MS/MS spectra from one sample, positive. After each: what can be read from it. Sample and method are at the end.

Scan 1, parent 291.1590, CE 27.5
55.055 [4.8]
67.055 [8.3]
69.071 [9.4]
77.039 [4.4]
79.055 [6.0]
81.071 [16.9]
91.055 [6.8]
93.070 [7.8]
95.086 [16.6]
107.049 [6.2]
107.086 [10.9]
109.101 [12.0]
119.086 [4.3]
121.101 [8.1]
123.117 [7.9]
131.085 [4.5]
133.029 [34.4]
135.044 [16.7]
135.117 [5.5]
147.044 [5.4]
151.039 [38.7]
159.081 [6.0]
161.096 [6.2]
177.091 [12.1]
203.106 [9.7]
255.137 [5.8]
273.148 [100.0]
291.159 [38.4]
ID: Ion formula C17H23O4+; adduct and structure open.
Fragment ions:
  55.055 C4H7+
  67.055 C5H7+
  69.071 C5H9+
  77.039 C6H5+
  79.055 C6H7+
  81.071 C6H9+
  91.055 C7H7+
  93.070 C7H9+
  95.086 C7H11+
  107.049 C7H7O+
  107.086 C8H11+
  109.101 C8H13+
  119.086 C9H11+
  121.101 C9H13+
  123.117 C9H15+
  131.085 C10H11+
  133.029 C8H5O2+
  135.044 C8H7O2+
  135.117 C10H15+
  147.044 C9H7O2+
  151.039 C8H7O3+
  159.081 C11H11O+
  161.096 C11H13O+
  177.091 C11H13O2+
  203.106 C13H15O2+ loss of C4H8O2
  273.148 C17H21O3+ loss of H2O
  291.159 C17H23O4+ precursor
Structure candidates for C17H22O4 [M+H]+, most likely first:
  0.07 CC1CCC(O)C(C)(C)C12Cc1cc(C(=O)O)ccc1O2
  0.05 C=C(C)C(=O)CCC(C)CCc1cc(C(=O)O)ccc1O (in silico)
  0.88 none of these

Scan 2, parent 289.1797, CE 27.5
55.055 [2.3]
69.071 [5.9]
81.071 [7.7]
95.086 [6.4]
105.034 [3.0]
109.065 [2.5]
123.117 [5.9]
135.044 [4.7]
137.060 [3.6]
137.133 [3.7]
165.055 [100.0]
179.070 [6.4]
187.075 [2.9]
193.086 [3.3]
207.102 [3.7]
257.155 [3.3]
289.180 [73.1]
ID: C18H25O3+; most likely C18H24O3 as [M+H]+. No structure assigned.
Fragment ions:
  69.071 C5H9+
  81.071 C6H9+
  95.086 C7H11+
  123.117 C9H15+
  135.044 C8H7O2+
  165.055 C9H9O3+
  179.070 C10H11O3+
  289.180 C18H25O3+ precursor

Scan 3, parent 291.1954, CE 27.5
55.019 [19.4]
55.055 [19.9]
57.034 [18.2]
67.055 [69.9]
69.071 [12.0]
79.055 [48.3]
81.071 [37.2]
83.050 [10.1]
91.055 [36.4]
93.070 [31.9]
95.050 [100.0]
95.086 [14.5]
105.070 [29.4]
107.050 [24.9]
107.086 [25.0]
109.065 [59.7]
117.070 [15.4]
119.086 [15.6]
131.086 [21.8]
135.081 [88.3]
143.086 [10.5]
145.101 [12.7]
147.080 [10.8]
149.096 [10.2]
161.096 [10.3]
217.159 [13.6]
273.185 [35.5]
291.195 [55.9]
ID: Ion formula C18H27O3+; adduct and structure open.
Fragment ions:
  55.019 C3H3O+
  55.055 C4H7+
  57.034 C3H5O+
  67.055 C5H7+
  69.071 C5H9+
  79.055 C6H7+
  81.071 C6H9+
  83.050 C5H7O+
  91.055 C7H7+
  93.070 C7H9+
  95.050 C6H7O+
  95.086 C7H11+
  105.070 C8H9+
  107.050 C7H7O+
  107.086 C8H11+
  109.065 C7H9O+
  117.070 C9H9+
  119.086 C9H11+
  131.086 C10H11+
  135.081 C9H11O+
  143.086 C11H11+
  145.101 C11H13+
  147.080 C10H11O+
  149.096 C10H13O+
  161.096 C11H13O+
  217.159 C15H21O+ loss of C3H6O2
  273.185 C18H25O2+ loss of H2O
  291.195 C18H27O3+ precursor

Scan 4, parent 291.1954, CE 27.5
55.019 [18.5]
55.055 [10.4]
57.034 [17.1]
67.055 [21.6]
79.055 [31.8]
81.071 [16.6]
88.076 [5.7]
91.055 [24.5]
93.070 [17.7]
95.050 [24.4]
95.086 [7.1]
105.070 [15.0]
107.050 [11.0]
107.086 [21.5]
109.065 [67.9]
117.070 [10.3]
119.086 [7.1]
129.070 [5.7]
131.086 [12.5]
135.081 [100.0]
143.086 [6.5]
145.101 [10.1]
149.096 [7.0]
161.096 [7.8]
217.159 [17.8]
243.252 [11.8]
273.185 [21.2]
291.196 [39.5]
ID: Ion formula C18H27O3+; adduct and structure open.
Fragment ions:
  55.019 C3H3O+
  55.055 C4H7+
  57.034 C3H5O+
  67.055 C5H7+
  79.055 C6H7+
  81.071 C6H9+
  91.055 C7H7+
  93.070 C7H9+
  95.050 C6H7O+
  95.086 C7H11+
  105.070 C8H9+
  107.050 C7H7O+
  107.086 C8H11+
  109.065 C7H9O+
  117.070 C9H9+
  119.086 C9H11+
  129.070 C10H9+
  131.086 C10H11+
  135.081 C9H11O+
  143.086 C11H11+
  145.101 C11H13+
  149.096 C10H13O+
  161.096 C11H13O+
  217.159 C15H21O+ loss of C3H6O2
  273.185 C18H25O2+ loss of H2O
  291.196 C18H27O3+ precursor

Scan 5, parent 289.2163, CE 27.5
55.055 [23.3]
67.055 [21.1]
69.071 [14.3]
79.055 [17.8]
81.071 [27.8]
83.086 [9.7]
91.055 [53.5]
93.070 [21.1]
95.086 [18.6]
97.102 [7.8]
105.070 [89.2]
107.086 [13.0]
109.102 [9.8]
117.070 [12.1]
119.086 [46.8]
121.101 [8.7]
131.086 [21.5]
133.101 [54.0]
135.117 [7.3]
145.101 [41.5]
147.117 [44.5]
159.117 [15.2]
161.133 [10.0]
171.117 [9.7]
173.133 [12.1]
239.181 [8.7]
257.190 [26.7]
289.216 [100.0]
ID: Ion formula C19H29O2+; adduct and structure open.
Fragment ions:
  55.055 C4H7+
  67.055 C5H7+
  69.071 C5H9+
  79.055 C6H7+
  81.071 C6H9+
  83.086 C6H11+
  91.055 C7H7+
  93.070 C7H9+
  95.086 C7H11+
  97.102 C7H13+
  105.070 C8H9+
  107.086 C8H11+
  109.102 C8H13+
  117.070 C9H9+
  119.086 C9H11+
  121.101 C9H13+
  131.086 C10H11+
  133.101 C10H13+
  135.117 C10H15+
  145.101 C11H13+
  147.117 C11H15+
  159.117 C12H15+
  161.133 C12H17+
  171.117 C13H15+
  173.133 C13H17+
  239.181 C18H23+ loss of CH6O2
  257.190 C18H25O+ loss of CH4O
  289.216 C19H29O2+ precursor

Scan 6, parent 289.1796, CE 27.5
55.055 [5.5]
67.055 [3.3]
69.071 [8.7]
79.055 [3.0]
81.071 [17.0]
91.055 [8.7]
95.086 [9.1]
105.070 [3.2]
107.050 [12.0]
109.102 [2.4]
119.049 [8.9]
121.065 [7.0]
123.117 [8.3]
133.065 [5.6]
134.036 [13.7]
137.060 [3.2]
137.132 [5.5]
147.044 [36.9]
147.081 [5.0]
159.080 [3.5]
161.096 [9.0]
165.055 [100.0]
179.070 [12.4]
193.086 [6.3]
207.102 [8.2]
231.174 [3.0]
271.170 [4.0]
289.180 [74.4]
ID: Ion formula C18H25O3+; adduct and structure open.
Fragment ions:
  55.055 C4H7+
  69.071 C5H9+
  81.071 C6H9+
  91.055 C7H7+
  95.086 C7H11+
  107.050 C7H7O+
  119.049 C8H7O+
  121.065 C8H9O+
  123.117 C9H15+
  133.065 C9H9O+
  134.036 C8H6O2+•
  137.132 C10H17+
  147.044 C9H7O2+
  147.081 C10H11O+
  161.096 C11H13O+
  165.055 C9H9O3+
  179.070 C10H11O3+
  193.086 C11H13O3+ loss of C7H12
  207.102 C12H15O3+ loss of C6H10
  271.170 C18H23O2+ loss of H2O
  289.180 C18H25O3+ precursor

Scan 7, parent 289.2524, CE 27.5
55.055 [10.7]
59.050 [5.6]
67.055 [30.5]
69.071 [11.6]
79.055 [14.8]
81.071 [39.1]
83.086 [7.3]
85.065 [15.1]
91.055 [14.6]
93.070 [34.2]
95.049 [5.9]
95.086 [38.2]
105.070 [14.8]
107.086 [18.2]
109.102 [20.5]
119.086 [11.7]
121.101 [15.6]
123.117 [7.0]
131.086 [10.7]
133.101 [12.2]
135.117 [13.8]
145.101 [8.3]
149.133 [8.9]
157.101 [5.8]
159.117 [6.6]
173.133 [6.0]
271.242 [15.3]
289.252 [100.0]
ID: Ion formula C20H33O+; adduct and structure open. Class: Prenol lipids.
Fragment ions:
  55.055 C4H7+
  59.050 C3H7O+
  67.055 C5H7+
  69.071 C5H9+
  79.055 C6H7+
  81.071 C6H9+
  83.086 C6H11+
  85.065 C5H9O+
  91.055 C7H7+
  93.070 C7H9+
  95.049 C6H7O+
  95.086 C7H11+
  105.070 C8H9+
  107.086 C8H11+
  109.102 C8H13+
  119.086 C9H11+
  121.101 C9H13+
  123.117 C9H15+
  131.086 C10H11+
  133.101 C10H13+
  135.117 C10H15+
  145.101 C11H13+
  149.133 C11H17+
  157.101 C12H13+
  159.117 C12H15+
  173.133 C13H17+
  271.242 C20H31+ loss of H2O
  289.252 C20H33O+ precursor

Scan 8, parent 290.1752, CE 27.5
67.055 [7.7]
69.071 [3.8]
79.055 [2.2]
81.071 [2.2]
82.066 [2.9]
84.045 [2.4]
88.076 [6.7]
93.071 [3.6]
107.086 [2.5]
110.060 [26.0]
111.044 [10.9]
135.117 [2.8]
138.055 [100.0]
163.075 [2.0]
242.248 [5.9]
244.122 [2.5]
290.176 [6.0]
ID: Ion formula C17H24NO3+; adduct and structure open.
Fragment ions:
  67.055 C5H7+
  88.076 C4H10NO+
  110.060 C6H8NO+
  111.044 C6H7O2+
  138.055 C7H8NO2+
  290.176 C17H24NO3+ precursor

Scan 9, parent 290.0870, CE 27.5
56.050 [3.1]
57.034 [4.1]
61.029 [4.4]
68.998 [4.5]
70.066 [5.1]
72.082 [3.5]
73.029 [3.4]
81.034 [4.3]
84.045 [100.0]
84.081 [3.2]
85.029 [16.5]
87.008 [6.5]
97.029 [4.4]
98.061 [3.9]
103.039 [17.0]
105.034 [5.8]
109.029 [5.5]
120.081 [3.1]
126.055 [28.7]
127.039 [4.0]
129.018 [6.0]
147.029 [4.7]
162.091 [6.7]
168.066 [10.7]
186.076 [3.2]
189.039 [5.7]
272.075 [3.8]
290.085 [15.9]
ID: Ion formula C11H16NO8+; adduct and structure open.
Fragment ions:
  57.034 C3H5O+
  61.029 C2H5O2+
  68.998 C3HO2+
  70.066 C4H8N+
  81.034 C5H5O+
  84.045 C4H6NO+
  85.029 C4H5O2+
  87.008 C3H3O3+
  97.029 C5H5O2+
  103.039 C4H7O3+
  105.034 C7H5O+
  109.029 C6H5O2+
  126.055 C6H8NO2+
  127.039 C6H7O3+
  129.018 C5H5O4+
  147.029 C5H7O5+
  168.066 C8H10NO3+
  189.039 C7H9O6+
  290.085 C11H16NO8+ precursor

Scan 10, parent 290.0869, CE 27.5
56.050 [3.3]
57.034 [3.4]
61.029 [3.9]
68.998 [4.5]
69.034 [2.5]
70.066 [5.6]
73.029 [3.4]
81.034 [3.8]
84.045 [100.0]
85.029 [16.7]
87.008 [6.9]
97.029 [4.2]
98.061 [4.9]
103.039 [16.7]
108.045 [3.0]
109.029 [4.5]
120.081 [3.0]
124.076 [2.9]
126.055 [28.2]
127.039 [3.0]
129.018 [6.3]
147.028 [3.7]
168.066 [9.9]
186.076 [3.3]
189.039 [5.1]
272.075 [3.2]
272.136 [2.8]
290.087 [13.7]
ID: Ion formula C11H16NO8+; adduct and structure open.
Fragment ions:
  68.998 C3HO2+
  70.066 C4H8N+
  84.045 C4H6NO+
  85.029 C4H5O2+
  87.008 C3H3O3+
  97.029 C5H5O2+
  98.061 C5H8NO+
  103.039 C4H7O3+
  109.029 C6H5O2+
  126.055 C6H8NO2+
  129.018 C5H5O4+
  168.066 C8H10NO3+
  189.039 C7H9O6+
  290.087 C11H16NO8+ precursor

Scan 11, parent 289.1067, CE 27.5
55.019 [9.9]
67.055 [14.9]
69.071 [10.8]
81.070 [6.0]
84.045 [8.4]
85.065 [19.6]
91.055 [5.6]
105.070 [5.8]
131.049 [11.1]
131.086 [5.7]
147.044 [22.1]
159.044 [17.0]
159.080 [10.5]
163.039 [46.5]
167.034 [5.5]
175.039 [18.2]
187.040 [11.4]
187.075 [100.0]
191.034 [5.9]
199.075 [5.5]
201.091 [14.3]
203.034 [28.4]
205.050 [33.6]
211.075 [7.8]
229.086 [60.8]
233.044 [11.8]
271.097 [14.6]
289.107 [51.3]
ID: Ion formula C16H17O5+; adduct and structure open.
Fragment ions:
  55.019 C3H3O+
  67.055 C5H7+
  69.071 C5H9+
  81.070 C6H9+
  85.065 C5H9O+
  91.055 C7H7+
  105.070 C8H9+
  131.049 C9H7O+
  131.086 C10H11+
  147.044 C9H7O2+
  159.044 C10H7O2+
  159.080 C11H11O+
  163.039 C9H7O3+
  167.034 C8H7O4+
  175.039 C10H7O3+
  187.040 C11H7O3+
  187.075 C12H11O2+
  191.034 C10H7O4+ loss of C6H10O
  199.075 C13H11O2+ loss of C3H6O3
  201.091 C13H13O2+ loss of C3H4O3
  203.034 C11H7O4+ loss of C5H10O
  205.050 C11H9O4+ loss of C5H8O
  211.075 C14H11O2+ loss of C2H6O3
  229.086 C14H13O3+ loss of C2H4O2
  233.044 C12H9O5+ loss of C4H8
  271.097 C16H15O4+ loss of H2O
  289.107 C16H17O5+ precursor

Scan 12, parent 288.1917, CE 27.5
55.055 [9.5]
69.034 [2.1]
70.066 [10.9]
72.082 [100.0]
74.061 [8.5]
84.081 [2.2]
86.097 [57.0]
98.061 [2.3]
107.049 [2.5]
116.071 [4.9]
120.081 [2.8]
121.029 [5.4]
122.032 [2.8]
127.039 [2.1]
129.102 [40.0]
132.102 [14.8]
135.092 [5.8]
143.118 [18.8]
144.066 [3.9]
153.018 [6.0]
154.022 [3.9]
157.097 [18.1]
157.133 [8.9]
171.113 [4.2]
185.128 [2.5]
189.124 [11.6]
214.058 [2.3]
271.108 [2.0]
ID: C13H26N3O4+; most likely C13H25N3O4 as [M+H]+. No structure assigned. Class: Polypeptides.
Fragment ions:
  55.055 C4H7+
  70.066 C4H8N+
  72.082 C4H10N+
  74.061 C3H8NO+
  86.097 C5H12N+
  116.071 C5H10NO2+
  121.029 C7H5O2+
  129.102 C6H13N2O+
  132.102 C6H14NO2+
  135.092 C8H11N2+
  143.118 C7H15N2O+
  153.018 C7H5O4+
  157.097 C7H13N2O2+
  157.133 C8H17N2O+
  171.113 C8H15N2O2+
  189.124 C8H17N2O3+ loss of C5H9NO
Structure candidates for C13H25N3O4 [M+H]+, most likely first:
  0.36 Val-Gly-Ile, CCC(C)C(NC(=O)CNC(=O)C(N)C(C)C)C(=O)O
  0.09 Val-Gly-Leu, CC(C)CC(NC(=O)CNC(=O)C(N)C(C)C)C(=O)O
  0.55 none of these

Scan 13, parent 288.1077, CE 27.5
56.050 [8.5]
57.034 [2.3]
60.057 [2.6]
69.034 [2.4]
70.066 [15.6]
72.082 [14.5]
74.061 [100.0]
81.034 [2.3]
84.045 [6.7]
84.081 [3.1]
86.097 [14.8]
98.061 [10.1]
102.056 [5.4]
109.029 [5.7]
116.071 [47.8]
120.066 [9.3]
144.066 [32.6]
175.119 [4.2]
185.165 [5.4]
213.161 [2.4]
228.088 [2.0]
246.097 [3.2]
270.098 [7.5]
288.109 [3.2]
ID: Ion formula C12H18NO7+; adduct and structure open. Class: Carboxylic acids and derivatives.
Fragment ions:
  56.050 C3H6N+
  70.066 C4H8N+
  72.082 C4H10N+
  74.061 C3H8NO+
  84.045 C4H6NO+
  86.097 C5H12N+
  98.061 C5H8NO+
  102.056 C4H8NO2+
  109.029 C6H5O2+
  116.071 C5H10NO2+
  120.066 C4H10NO3+
  144.066 C6H10NO3+
  270.098 C12H16NO6+ loss of H2O
  288.109 C12H18NO7+ precursor

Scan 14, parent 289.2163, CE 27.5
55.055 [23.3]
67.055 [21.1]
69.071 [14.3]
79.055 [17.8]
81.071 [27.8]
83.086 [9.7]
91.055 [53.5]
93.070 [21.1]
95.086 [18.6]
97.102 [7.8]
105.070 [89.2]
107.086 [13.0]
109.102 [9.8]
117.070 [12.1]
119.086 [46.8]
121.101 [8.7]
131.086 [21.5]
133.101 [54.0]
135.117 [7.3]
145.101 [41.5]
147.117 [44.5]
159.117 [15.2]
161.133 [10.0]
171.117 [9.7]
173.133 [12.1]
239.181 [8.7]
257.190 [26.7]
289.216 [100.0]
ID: Ion formula C19H29O2+; adduct and structure open.
Fragment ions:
  55.055 C4H7+
  67.055 C5H7+
  69.071 C5H9+
  79.055 C6H7+
  81.071 C6H9+
  83.086 C6H11+
  91.055 C7H7+
  93.070 C7H9+
  95.086 C7H11+
  97.102 C7H13+
  105.070 C8H9+
  107.086 C8H11+
  109.102 C8H13+
  117.070 C9H9+
  119.086 C9H11+
  121.101 C9H13+
  131.086 C10H11+
  133.101 C10H13+
  135.117 C10H15+
  145.101 C11H13+
  147.117 C11H15+
  159.117 C12H15+
  161.133 C12H17+
  171.117 C13H15+
  173.133 C13H17+
  239.181 C18H23+ loss of CH6O2
  257.190 C18H25O+ loss of CH4O
  289.216 C19H29O2+ precursor

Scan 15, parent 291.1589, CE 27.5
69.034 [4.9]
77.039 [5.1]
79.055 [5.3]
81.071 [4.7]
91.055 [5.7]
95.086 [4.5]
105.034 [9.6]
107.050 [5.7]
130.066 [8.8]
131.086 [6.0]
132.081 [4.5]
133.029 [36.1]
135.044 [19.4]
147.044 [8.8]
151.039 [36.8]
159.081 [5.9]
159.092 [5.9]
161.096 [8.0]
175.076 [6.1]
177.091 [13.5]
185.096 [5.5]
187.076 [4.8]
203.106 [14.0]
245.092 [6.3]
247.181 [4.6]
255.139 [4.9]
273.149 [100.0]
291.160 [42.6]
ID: Ion formula C17H23O4+; adduct and structure open.
Fragment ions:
  69.034 C4H5O+
  77.039 C6H5+
  79.055 C6H7+
  81.071 C6H9+
  91.055 C7H7+
  95.086 C7H11+
  105.034 C7H5O+
  107.050 C7H7O+
  131.086 C10H11+
  133.029 C8H5O2+
  135.044 C8H7O2+
  147.044 C9H7O2+
  151.039 C8H7O3+
  159.081 C11H11O+
  161.096 C11H13O+
  175.076 C11H11O2+
  177.091 C11H13O2+
  185.096 C13H13O+
  187.076 C12H11O2+
  203.106 C13H15O2+ loss of C4H8O2
  255.139 C17H19O2+ loss of 2 H2O
  273.149 C17H21O3+ loss of H2O
  291.160 C17H23O4+ precursor
Structure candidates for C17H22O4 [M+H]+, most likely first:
  0.07 CC1CCC(O)C(C)(C)C12Cc1cc(C(=O)O)ccc1O2
  0.05 C=C(C)C(=O)CCC(C)CCc1cc(C(=O)O)ccc1O (in silico)
  0.88 none of these

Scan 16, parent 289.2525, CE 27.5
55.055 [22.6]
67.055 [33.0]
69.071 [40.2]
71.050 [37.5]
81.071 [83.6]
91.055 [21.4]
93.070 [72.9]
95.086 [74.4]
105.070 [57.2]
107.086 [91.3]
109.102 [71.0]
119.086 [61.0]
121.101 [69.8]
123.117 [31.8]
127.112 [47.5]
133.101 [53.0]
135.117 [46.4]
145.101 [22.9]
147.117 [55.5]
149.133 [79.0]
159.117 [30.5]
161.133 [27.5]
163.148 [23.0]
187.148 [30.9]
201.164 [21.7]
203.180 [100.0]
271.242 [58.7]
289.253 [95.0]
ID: Ion formula C20H33O+; adduct and structure open.
Fragment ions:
  55.055 C4H7+
  67.055 C5H7+
  69.071 C5H9+
  71.050 C4H7O+
  81.071 C6H9+
  91.055 C7H7+
  93.070 C7H9+
  95.086 C7H11+
  105.070 C8H9+
  107.086 C8H11+
  109.102 C8H13+
  119.086 C9H11+
  121.101 C9H13+
  123.117 C9H15+
  127.112 C8H15O+
  133.101 C10H13+
  135.117 C10H15+
  145.101 C11H13+
  147.117 C11H15+
  149.133 C11H17+
  159.117 C12H15+
  161.133 C12H17+
  163.148 C12H19+
  187.148 C14H19+
  201.164 C15H21+ loss of C5H12O
  203.180 C15H23+ loss of C5H10O
  271.242 C20H31+ loss of H2O
  289.253 C20H33O+ precursor

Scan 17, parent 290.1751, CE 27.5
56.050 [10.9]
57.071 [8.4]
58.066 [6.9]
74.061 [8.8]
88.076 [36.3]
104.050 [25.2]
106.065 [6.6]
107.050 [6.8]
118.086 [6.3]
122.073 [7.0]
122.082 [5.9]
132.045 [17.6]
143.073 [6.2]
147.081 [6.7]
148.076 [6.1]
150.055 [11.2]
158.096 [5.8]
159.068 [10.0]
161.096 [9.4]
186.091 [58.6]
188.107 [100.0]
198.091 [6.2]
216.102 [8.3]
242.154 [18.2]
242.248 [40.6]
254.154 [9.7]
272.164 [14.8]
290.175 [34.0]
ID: Ion formula C17H24NO3+; adduct and structure open.
Fragment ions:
  56.050 C3H6N+
  57.071 C4H9+
  58.066 C3H8N+
  74.061 C3H8NO+
  88.076 C4H10NO+
  104.050 C7H6N+
  106.065 C7H8N+
  107.050 C7H7O+
  118.086 C5H12NO2+
  122.082 C4H12NO3+
  132.045 C8H6NO+
  147.081 C10H11O+
  148.076 C9H10NO+
  150.055 C8H8NO2+
  158.096 C11H12N+
  159.068 C10H9NO+•
  161.096 C11H13O+
  186.091 C12H12NO+
  188.107 C12H14NO+
  216.102 C13H14NO2+ loss of C4H10O
  242.154 C16H20NO+ loss of CH4O2
  254.154 C17H20NO+ loss of 2 H2O
  272.164 C17H22NO2+ loss of H2O
  290.175 C17H24NO3+ precursor

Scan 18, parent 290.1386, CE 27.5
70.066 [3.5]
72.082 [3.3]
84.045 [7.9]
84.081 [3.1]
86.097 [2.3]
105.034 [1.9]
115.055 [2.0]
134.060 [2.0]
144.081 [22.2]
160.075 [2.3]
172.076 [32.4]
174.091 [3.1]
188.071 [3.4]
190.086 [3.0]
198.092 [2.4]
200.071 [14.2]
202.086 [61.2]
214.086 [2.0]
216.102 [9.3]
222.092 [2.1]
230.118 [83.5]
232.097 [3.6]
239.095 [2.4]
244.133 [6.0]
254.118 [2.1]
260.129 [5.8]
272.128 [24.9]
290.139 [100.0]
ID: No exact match. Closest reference: Dubinidine, COc1c2c(nc3ccccc13)OC(C(C)(O)CO)C2 ([M+H]+ 276.1230), shifted by +14.0157 (+CH2). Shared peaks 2, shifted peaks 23. Ion C16H20NO4+, neutral C16H19NO4. The scaffold is a hypothesis. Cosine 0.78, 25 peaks.
Fragment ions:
  115.055 C9H7+
  134.060 C8H8NO+
  144.081 C10H10N+
  160.075 C10H10NO+
  172.076 C11H10NO+
  174.091 C11H12NO+
  188.071 C11H10NO2+
  190.086 C11H12NO2+
  198.092 C13H12NO+ loss of C3H8O3
  200.071 C12H10NO2+ loss of C4H10O2
  202.086 C12H12NO2+ loss of C4H8O2
  214.086 C13H12NO2+ loss of C3H8O2
  216.102 C13H14NO2+ loss of C3H6O2
  222.092 C15H12NO+ loss of CH8O3
  230.118 C14H16NO2+ loss of C2H4O2
  232.097 C13H14NO3+ loss of C3H6O
  244.133 C15H18NO2+ loss of CH2O2
  254.118 C16H16NO2+ loss of 2 H2O
  272.128 C16H18NO3+ loss of H2O
  290.139 C16H20NO4+ precursor

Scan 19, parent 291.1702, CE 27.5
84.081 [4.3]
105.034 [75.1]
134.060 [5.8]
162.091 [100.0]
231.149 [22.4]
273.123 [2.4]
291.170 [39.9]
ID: Ion formula probably C16H23N2O3+.
Fragment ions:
  84.081 C5H10N+
  105.034 C7H5O+
  134.060 C8H8NO+
  162.091 C10H12NO+
  231.149 C14H19N2O+ loss of C2H4O2
  291.170 C16H23N2O3+ precursor

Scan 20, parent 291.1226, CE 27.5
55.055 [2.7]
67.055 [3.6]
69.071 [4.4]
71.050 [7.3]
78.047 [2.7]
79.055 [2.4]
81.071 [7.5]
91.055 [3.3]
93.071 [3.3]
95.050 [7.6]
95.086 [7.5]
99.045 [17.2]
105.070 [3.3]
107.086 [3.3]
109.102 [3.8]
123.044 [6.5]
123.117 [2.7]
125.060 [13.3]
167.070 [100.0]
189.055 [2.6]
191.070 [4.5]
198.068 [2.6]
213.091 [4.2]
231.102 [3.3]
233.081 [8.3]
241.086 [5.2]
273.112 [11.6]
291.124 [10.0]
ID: Ion formula C16H19O5+; adduct and structure open.
Fragment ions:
  69.071 C5H9+
  71.050 C4H7O+
  81.071 C6H9+
  95.050 C6H7O+
  95.086 C7H11+
  99.045 C5H7O2+
  123.044 C7H7O2+
  125.060 C7H9O2+
  167.070 C9H11O3+
  191.070 C11H11O3+
  213.091 C14H13O2+ loss of C2H6O3
  233.081 C13H13O4+ loss of C3H6O
  241.086 C15H13O3+ loss of CH6O2
  273.112 C16H17O4+ loss of H2O
  291.124 C16H19O5+ precursor

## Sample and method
Source given for the study: Citrus trifoliata
Mass spectrometer: Q Exactive
Title: Reference metabolome of Citrus trifoliata, several tissues, redundant spectra removed
